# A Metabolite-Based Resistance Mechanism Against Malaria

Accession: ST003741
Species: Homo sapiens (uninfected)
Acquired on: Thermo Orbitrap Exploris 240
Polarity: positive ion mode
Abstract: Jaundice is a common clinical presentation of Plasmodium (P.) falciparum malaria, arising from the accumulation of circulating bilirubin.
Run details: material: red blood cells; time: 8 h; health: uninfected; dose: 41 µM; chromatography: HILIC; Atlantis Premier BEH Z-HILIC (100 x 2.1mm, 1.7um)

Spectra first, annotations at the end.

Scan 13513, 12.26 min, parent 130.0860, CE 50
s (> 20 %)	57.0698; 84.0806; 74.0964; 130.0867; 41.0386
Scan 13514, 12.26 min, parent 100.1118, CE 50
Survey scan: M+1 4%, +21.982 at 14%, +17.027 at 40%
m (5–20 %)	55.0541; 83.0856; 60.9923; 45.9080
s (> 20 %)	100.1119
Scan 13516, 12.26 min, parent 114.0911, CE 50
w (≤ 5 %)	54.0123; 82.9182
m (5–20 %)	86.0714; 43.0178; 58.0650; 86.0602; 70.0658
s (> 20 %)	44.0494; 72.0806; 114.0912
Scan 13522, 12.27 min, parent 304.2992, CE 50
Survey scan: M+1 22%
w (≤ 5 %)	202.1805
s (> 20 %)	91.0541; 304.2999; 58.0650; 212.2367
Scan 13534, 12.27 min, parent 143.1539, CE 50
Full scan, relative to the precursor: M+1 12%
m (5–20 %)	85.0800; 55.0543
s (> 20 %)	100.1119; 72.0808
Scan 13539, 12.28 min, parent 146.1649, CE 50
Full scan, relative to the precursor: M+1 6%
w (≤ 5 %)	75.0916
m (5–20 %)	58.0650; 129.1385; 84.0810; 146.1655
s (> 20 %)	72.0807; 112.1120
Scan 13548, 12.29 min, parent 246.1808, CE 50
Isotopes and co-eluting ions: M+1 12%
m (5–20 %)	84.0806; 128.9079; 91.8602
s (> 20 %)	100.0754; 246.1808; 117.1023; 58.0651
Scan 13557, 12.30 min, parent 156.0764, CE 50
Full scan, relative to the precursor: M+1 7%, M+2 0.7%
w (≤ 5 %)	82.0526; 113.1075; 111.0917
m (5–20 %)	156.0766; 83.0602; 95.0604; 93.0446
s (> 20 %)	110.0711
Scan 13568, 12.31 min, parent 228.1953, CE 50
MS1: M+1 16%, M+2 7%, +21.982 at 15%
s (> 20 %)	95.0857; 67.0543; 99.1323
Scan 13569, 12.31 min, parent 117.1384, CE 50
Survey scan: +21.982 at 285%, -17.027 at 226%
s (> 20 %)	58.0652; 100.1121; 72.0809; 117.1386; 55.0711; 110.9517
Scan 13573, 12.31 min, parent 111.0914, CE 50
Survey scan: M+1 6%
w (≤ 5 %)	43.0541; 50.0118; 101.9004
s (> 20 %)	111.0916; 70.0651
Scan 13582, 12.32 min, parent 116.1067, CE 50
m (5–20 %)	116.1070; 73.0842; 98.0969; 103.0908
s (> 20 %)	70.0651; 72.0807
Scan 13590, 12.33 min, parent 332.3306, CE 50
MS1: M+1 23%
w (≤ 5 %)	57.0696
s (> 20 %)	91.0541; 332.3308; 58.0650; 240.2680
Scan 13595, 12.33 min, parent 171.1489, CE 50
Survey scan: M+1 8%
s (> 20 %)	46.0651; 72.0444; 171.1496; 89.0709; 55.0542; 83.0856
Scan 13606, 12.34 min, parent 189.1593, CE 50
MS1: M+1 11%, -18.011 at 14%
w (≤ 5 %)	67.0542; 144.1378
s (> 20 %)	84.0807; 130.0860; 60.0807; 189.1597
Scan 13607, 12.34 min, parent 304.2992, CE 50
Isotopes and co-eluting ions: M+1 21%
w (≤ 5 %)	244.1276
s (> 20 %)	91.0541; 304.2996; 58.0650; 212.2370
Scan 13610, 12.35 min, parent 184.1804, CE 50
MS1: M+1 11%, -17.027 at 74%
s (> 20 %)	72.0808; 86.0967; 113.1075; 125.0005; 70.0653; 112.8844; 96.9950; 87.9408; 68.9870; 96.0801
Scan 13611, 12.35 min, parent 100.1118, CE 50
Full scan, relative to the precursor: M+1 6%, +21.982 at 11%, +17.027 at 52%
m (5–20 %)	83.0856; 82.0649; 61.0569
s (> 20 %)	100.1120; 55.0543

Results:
13513 (130.0860): The ion is C6H12NO2+. Possibly formed in the source.
Assigned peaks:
- 41.0386 C3H5+
- 57.0698 C4H9+
- 74.0964 C4H12N+
- 84.0806 C5H10N+
- 130.0867 C6H12NO2+ (precursor)
13514 (100.1118): The ion is C6H14N+.
Assigned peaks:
- 55.0541 C4H7+
- 83.0856 C6H11+
- 100.1119 C6H14N+ (precursor)
13516 (114.0911): The ion is C6H12NO+.
Assigned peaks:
- 43.0178 C2H3O+
- 44.0494 C2H6N+
- 58.0650 C3H8N+
- 70.0658 C4H8N+
- 72.0806 C4H10N+
- 86.0602 C4H8NO+
- 114.0912 C6H12NO+ (precursor)
13522 (304.2992): Benzododecinium, CCCCCCCCCCCC[N+](C)(C)Cc1ccccc1 or a close isomer (C21H38N, [M]+).
Assigned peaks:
- 58.0650 C3H8N+
- 91.0541 C7H7+
- 212.2367 C14H30N+
- 304.2999 C21H38N+ (precursor)
Possible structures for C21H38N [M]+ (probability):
- 0.97 Benzododecinium, CCCCCCCCCCCC[N+](C)(C)Cc1ccccc1
- 0.03 none of these
13534 (143.1539): The ion is C8H19N2+.
Assigned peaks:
- 55.0543 C4H7+
- 72.0808 C4H10N+
- 100.1119 C6H14N+
13539 (146.1649): [M+H]+, C7H19N3, NCCCCNCCCN, spermidine [level 2].
Assigned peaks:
- 58.0650 C3H8N+
- 72.0807 C4H10N+
- 75.0916 C3H11N2+
- 129.1385 C7H17N2+
- 146.1655 C7H20N3+ (precursor)
13548 (246.1808): The ion is C11H24N3O3+.
Assigned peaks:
- 58.0651 C3H8N+
- 84.0806 C5H10N+
- 100.0754 C5H10NO+
- 117.1023 C5H13N2O+
- 246.1808 C11H24N3O3+ (precursor)
Possible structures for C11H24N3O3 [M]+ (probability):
- 0.22 C[N+](C)(C)CC(=O)NCCCCC(N)C(=O)O
- 0.12 C[N+](C)(C)CC(=O)NC(CCCCN)C(=O)O (in silico)
- 0.66 none of these
13557 (156.0764): Putatively histidine (C6H9N3O2, [M+H]+): NC(Cc1cnc[nH]1)C(=O)O.
Assigned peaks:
- 83.0602 C4H7N2+
- 93.0446 C5H5N2+
- 95.0604 C5H7N2+
- 110.0711 C5H8N3+ histidine immonium
- 156.0766 C6H10N3O2+ (precursor)
13568 (228.1953): The ion is C13H26NO2+.
Assigned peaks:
- 67.0543 C5H7+
- 95.0857 C7H11+
13569 (117.1384): Likely formula C6H16N2 ([M+H]+, ion C6H17N2+).
Assigned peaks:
- 58.0652 C3H8N+
- 72.0809 C4H10N+
- 100.1121 C6H14N+
- 117.1386 C6H17N2+ (precursor)
Possible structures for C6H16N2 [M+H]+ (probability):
- 0.33 N'-propylpropane-1,3-diamine, CCCNCCCN
- 0.07 N'-propan-2-ylpropane-1,3-diamine, CC(C)NCCCN
- 0.06 2-N-propylpropane-1,2-diamine, CCCNC(C)CN
- 0.54 none of these
13573 (111.0914): The ion is C6H11N2+.
Assigned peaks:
- 43.0541 C3H7+
- 70.0651 C4H8N+
- 111.0916 C6H11N2+ (precursor)
13582 (116.1067): The ion is C6H14NO+.
Assigned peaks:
- 70.0651 C4H8N+
- 72.0807 C4H10N+
- 98.0969 C6H12N+
- 116.1070 C6H14NO+ (precursor)
13590 (332.3306): The ion is C23H42N+.
Assigned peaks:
- 58.0650 C3H8N+
- 91.0541 C7H7+
- 240.2680 C16H34N+
- 332.3308 C23H42N+ (precursor)
13595 (171.1489): [M+H]+ of C9H18N2O: 3-Cyclohexyl-1,1-dimethylurea, CN(C)C(=O)NC1CCCCC1. Likely class: Organic carbonic acids and derivatives.
Assigned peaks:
- 46.0651 C2H8N+
- 55.0542 C4H7+
- 72.0444 C3H6NO+
- 83.0856 C6H11+
- 89.0709 C3H9N2O+
- 171.1496 C9H19N2O+ (precursor)
Possible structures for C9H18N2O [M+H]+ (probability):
- 0.92 3-Cyclohexyl-1,1-dimethylurea, CN(C)C(=O)NC1CCCCC1
- 0.08 none of these
13606 (189.1593): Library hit: Nepsilon,nepsilon,nepsilon-trimethyllysine; C9H20N2O2; [M+H]+; C[N+](C)(C)CCCCC(N)C(=O)[O-].
Assigned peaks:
- 60.0807 C3H10N+ protonated trimethylamine
- 67.0542 C5H7+
- 84.0807 C5H10N+
- 130.0860 C6H12NO2+
- 144.1378 C8H18NO+
- 189.1597 C9H21N2O2+ (precursor)
13607 (304.2992): Benzododecinium, CCCCCCCCCCCC[N+](C)(C)Cc1ccccc1 or a close isomer (C21H38N, [M]+).
Assigned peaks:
- 58.0650 C3H8N+
- 91.0541 C7H7+
- 212.2370 C14H30N+
- 304.2996 C21H38N+ (precursor)
Possible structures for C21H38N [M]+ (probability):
- 0.97 Benzododecinium, CCCCCCCCCCCC[N+](C)(C)Cc1ccccc1
- 0.03 none of these
13610 (184.1804): The ion is C10H22N3+.
Assigned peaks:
- 70.0653 C4H8N+
- 72.0808 C4H10N+
- 86.0967 C5H12N+
- 96.0801 C6H10N+
- 113.1075 C6H13N2+
13611 (100.1118): The ion is C6H14N+.
Assigned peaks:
- 55.0543 C4H7+
- 83.0856 C6H11+
- 100.1120 C6H14N+ (precursor)
